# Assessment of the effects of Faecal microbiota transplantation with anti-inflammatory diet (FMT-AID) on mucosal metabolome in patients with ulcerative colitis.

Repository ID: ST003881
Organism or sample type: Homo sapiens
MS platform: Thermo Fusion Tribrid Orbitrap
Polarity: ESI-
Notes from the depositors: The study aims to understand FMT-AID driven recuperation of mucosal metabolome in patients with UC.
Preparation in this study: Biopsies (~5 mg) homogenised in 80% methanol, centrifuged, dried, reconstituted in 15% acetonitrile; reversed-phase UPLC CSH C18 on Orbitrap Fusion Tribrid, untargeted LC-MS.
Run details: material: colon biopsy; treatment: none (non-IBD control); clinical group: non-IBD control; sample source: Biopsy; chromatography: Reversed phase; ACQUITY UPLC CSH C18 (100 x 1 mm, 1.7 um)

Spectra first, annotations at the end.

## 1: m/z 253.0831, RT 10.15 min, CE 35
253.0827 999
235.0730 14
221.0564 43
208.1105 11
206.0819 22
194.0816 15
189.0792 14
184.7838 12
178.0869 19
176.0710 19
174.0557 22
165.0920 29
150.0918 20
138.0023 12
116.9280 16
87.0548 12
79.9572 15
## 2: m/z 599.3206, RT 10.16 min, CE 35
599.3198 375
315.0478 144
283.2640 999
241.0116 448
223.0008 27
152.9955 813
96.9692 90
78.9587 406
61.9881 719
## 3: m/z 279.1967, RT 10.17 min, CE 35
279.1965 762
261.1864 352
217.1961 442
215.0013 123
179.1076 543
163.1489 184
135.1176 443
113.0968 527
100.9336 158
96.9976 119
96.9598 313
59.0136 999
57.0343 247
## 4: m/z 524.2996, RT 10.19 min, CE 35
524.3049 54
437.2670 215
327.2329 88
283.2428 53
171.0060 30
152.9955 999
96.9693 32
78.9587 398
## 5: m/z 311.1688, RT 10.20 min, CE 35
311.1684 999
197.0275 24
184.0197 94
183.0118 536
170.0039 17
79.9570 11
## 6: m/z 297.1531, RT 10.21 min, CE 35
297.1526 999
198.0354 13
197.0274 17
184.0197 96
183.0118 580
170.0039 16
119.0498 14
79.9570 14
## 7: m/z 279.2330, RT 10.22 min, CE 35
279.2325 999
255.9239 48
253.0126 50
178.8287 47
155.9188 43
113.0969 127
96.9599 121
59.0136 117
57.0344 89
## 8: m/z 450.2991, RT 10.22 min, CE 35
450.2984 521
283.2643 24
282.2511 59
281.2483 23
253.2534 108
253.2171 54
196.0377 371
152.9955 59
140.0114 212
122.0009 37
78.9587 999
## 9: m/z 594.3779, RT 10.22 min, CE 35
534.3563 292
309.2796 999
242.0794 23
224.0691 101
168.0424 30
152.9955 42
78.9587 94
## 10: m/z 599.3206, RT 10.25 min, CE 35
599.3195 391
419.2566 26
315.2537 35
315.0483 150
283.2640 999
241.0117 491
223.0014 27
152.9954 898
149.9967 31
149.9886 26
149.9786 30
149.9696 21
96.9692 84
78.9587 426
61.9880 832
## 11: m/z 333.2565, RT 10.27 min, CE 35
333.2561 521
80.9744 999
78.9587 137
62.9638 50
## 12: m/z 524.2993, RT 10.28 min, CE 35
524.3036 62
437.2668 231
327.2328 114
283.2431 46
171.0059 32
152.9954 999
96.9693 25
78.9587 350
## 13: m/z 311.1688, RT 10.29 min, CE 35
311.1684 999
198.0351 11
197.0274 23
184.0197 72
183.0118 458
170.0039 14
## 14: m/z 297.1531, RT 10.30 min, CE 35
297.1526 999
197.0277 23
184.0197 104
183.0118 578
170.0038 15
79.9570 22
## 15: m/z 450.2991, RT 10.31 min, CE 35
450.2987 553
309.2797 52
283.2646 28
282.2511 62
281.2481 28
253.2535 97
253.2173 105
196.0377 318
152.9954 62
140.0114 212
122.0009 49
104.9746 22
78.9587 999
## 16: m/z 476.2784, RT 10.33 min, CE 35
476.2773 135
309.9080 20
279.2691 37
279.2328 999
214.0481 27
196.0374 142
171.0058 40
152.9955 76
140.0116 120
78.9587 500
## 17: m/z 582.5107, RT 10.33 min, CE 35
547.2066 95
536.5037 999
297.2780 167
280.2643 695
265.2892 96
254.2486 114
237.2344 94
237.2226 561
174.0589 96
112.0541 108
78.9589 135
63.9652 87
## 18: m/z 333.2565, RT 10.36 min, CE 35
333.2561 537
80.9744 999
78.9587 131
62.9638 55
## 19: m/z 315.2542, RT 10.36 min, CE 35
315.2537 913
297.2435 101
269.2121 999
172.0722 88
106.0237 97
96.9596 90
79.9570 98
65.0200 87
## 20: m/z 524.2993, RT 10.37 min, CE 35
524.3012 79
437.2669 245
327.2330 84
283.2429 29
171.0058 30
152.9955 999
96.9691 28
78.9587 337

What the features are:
1 (253.0831): Best ion formula, uncertain: C11H13N2O5-.
Annotated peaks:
m/z 253.0827 C11H13N2O5- (precursor)
m/z 221.0564 C10H9N2O4-
m/z 194.0816 C10H12NO3-
m/z 178.0869 C10H12NO2-
m/z 176.0710 C10H10NO2-
m/z 174.0557 C10H8NO2-
m/z 165.0920 C10H13O2-
m/z 150.0918 C9H12NO-
2 (599.3206): Lipid: LPI 18:0 (C27H53O12P, [M-H]-).
Annotated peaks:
m/z 599.3198 C27H52O12P- (precursor)
m/z 315.0478 C9H16O10P-
m/z 283.2640 C18H35O2-
m/z 241.0116 C6H10O8P-
m/z 152.9955 C3H6O5P-
m/z 96.9692 H2O4P-
m/z 78.9587 O3P-
3 (279.1967): Tentative: FA 17:3;O (C17H28O3, [M-H]-). The places of the oxygens and of any double bond are not determined. (fatty acid).
Annotated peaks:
m/z 279.1965 C17H27O3- (precursor)
m/z 217.1961 C16H25-
m/z 179.1076 C11H15O2-
m/z 163.1489 C12H19-
m/z 135.1176 C10H15-
m/z 113.0968 C7H13O-
m/z 59.0136 C2H3O2-
4 (524.2996): C24H48NO9P, seen as [M-H]-: LPS 18:0.
Annotated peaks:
m/z 437.2670 C21H42O7P-
m/z 171.0060 C3H8O6P-
m/z 152.9955 C3H6O5P-
m/z 78.9587 O3P-
5 (311.1688): The ion is C17H27O3S-. Likely class: Benzene and substituted derivatives.
Annotated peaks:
m/z 311.1684 C17H27O3S- (precursor)
m/z 197.0275 C9H9O3S-
m/z 184.0197 C8H8O3S-•
m/z 183.0118 C8H7O3S-
6 (297.1531): Likely formula C16H26O3S ([M-H]-, ion C16H25O3S-). Likely class: Benzene and substituted derivatives.
Annotated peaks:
m/z 297.1526 C16H25O3S- (precursor)
m/z 184.0197 C8H8O3S-•
m/z 183.0118 C8H7O3S-
Chance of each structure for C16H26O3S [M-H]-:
4-decan-3-ylbenzenesulfonic acid, CCCCCCCC(CC)c1ccc(S(=O)(=O)O)cc1: 19%
4-decan-2-ylbenzenesulfonic acid, CCCCCCCCC(C)c1ccc(S(=O)(=O)O)cc1: 7%
4-decylbenzenesulfonic acid, CCCCCCCCCCc1ccc(S(=O)(=O)O)cc1: 5%
4-decan-5-ylbenzenesulfonic acid, CCCCCC(CCCC)c1ccc(S(=O)(=O)O)cc1: 4%
C10-LAS, CCCCCCC(CCC)c1ccc(S(=O)(=O)O)cc1: 4%
not listed: 61%
7 (279.2330): The ion is C18H31O2-. May be an in-source fragment.
Annotated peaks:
m/z 279.2325 C18H31O2- (precursor)
m/z 113.0969 C7H13O-
m/z 59.0136 C2H3O2-
m/z 57.0344 C3H5O-
8 (450.2991): [M-H]- of LPE O-17:1, C22H46NO6P.
Annotated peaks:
m/z 450.2984 C22H45NO6P- (precursor)
m/z 253.2534 C17H33O-
m/z 253.2171 C16H29O2-
m/z 196.0377 C5H11NO5P-
m/z 152.9955 C3H6O5P-
m/z 140.0114 C2H7NO4P-
m/z 78.9587 O3P-
9 (594.3779): Fragments are those of a lysophosphatidylcholine. Mass fits LPC 20:1, C28H56NO7P, as [M+HCOO]-.
Annotated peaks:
m/z 534.3563 C27H53NO7P-
m/z 309.2796 C20H37O2-
m/z 224.0691 C7H15NO5P-
m/z 152.9955 C3H6O5P-
m/z 78.9587 O3P-
10 (599.3206): LPI 18:0, C27H53O12P, [M-H]-; lysophosphatidylinositol by its class-specific fragments.
Annotated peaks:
m/z 599.3195 C27H52O12P- (precursor)
m/z 315.0483 C9H16O10P-
m/z 283.2640 C18H35O2-
m/z 241.0117 C6H10O8P-
m/z 152.9954 C3H6O5P-
m/z 96.9692 H2O4P-
m/z 78.9587 O3P-
11 (333.2565): Likely formula C18H39O3P ([M-H]-, ion C18H38O3P-).
Annotated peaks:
m/z 333.2561 C18H38O3P- (precursor)
m/z 80.9744 H2O3P-
m/z 78.9587 O3P-
Chance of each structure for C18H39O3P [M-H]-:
CCCCCCCCCCCCCCCCCCO[PH](=O)O: 29%
octadecan-3-yl dihydrogen phosphite, CCCCCCCCCCCCCCCC(CC)OP(O)O: 3%
CC(C)CCCCCCCCCCCCCCCOP(O)O (in silico): 3%
not listed: 65%
12 (524.2993): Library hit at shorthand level: LPS 18:0 | C24H48NO9P | [M-H]-. Class: lysophosphatidylserine.
Annotated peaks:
m/z 524.3036 C24H47NO9P- (precursor)
m/z 437.2668 C21H42O7P-
m/z 171.0059 C3H8O6P-
m/z 152.9954 C3H6O5P-
m/z 78.9587 O3P-
13 (311.1688): Likely formula C17H28O3S ([M-H]-, ion C17H27O3S-). Likely class: Benzene and substituted derivatives.
Annotated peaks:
m/z 311.1684 C17H27O3S- (precursor)
m/z 197.0274 C9H9O3S-
m/z 184.0197 C8H8O3S-•
m/z 183.0118 C8H7O3S-
Chance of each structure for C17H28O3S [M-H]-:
4-undecan-3-ylbenzenesulfonic acid, CCCCCCCCC(CC)c1ccc(S(=O)(=O)O)cc1: 13%
4-undecan-6-ylbenzenesulfonic acid, CCCCCC(CCCCC)c1ccc(S(=O)(=O)O)cc1: 11%
C11-LAS, CCCCCCC(CCCC)c1ccc(S(=O)(=O)O)cc1: 7%
4-undecan-2-ylbenzenesulfonic acid, CCCCCCCCCC(C)c1ccc(S(=O)(=O)O)cc1: 7%
not listed: 62%
14 (297.1531): Likely formula C16H26O3S ([M-H]-, ion C16H25O3S-). Likely class: Benzene and substituted derivatives.
Annotated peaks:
m/z 297.1526 C16H25O3S- (precursor)
m/z 184.0197 C8H8O3S-•
m/z 183.0118 C8H7O3S-
Chance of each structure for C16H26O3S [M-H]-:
4-decan-3-ylbenzenesulfonic acid, CCCCCCCC(CC)c1ccc(S(=O)(=O)O)cc1: 19%
4-decan-2-ylbenzenesulfonic acid, CCCCCCCCC(C)c1ccc(S(=O)(=O)O)cc1: 7%
4-decylbenzenesulfonic acid, CCCCCCCCCCc1ccc(S(=O)(=O)O)cc1: 5%
4-decan-5-ylbenzenesulfonic acid, CCCCCC(CCCC)c1ccc(S(=O)(=O)O)cc1: 4%
C10-LAS, CCCCCCC(CCC)c1ccc(S(=O)(=O)O)cc1: 4%
not listed: 61%
15 (450.2991): [M-H]- of LPE O-17:1, C22H46NO6P.
Annotated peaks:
m/z 450.2987 C22H45NO6P- (precursor)
m/z 309.2797 C20H37O2-
m/z 253.2535 C17H33O-
m/z 253.2173 C16H29O2-
m/z 196.0377 C5H11NO5P-
m/z 152.9954 C3H6O5P-
m/z 140.0114 C2H7NO4P-
m/z 122.0009 C2H5NO3P-
m/z 78.9587 O3P-
16 (476.2784): Fragments are those of a lysophosphatidylethanolamine. Mass fits LPE 18:2, C23H44NO7P, as [M-H]-. The chain is known only by its carbons and double bonds.
Annotated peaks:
m/z 476.2773 C23H43NO7P- (precursor)
m/z 279.2328 C18H31O2-
m/z 196.0374 C5H11NO5P-
m/z 171.0058 C3H8O6P-
m/z 152.9955 C3H6O5P-
m/z 140.0116 C2H7NO4P-
m/z 78.9587 O3P-
17 (582.5107): The ion is C35H68NO5-. Likely class: Sphingolipids.
Annotated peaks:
m/z 536.5037 C34H66NO3-
m/z 280.2643 C18H34NO-
m/z 265.2892 C19H37-
m/z 254.2486 C16H32NO-
m/z 237.2226 C16H29O-
18 (333.2565): Likely formula C18H39O3P ([M-H]-, ion C18H38O3P-).
Annotated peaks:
m/z 333.2561 C18H38O3P- (precursor)
m/z 80.9744 H2O3P-
m/z 78.9587 O3P-
Chance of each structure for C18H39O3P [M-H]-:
CCCCCCCCCCCCCCCCCCO[PH](=O)O: 29%
octadecan-3-yl dihydrogen phosphite, CCCCCCCCCCCCCCCC(CC)OP(O)O: 3%
CC(C)CCCCCCCCCCCCCCCOP(O)O (in silico): 3%
not listed: 65%
19 (315.2542): The ion is C18H35O4-. Likely class: Fatty Acyls. May be an in-source fragment.
Annotated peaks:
m/z 315.2537 C18H35O4- (precursor)
m/z 297.2435 C18H33O3-
m/z 269.2121 C16H29O3-
20 (524.2993): The ion is C24H47NO9P-. Likely class: Glycerophospholipids.
Annotated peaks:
m/z 524.3012 C24H47NO9P- (precursor)
m/z 437.2669 C21H42O7P-
m/z 327.2330 C22H31O2-
m/z 152.9955 C3H6O5P-
m/z 78.9587 O3P-
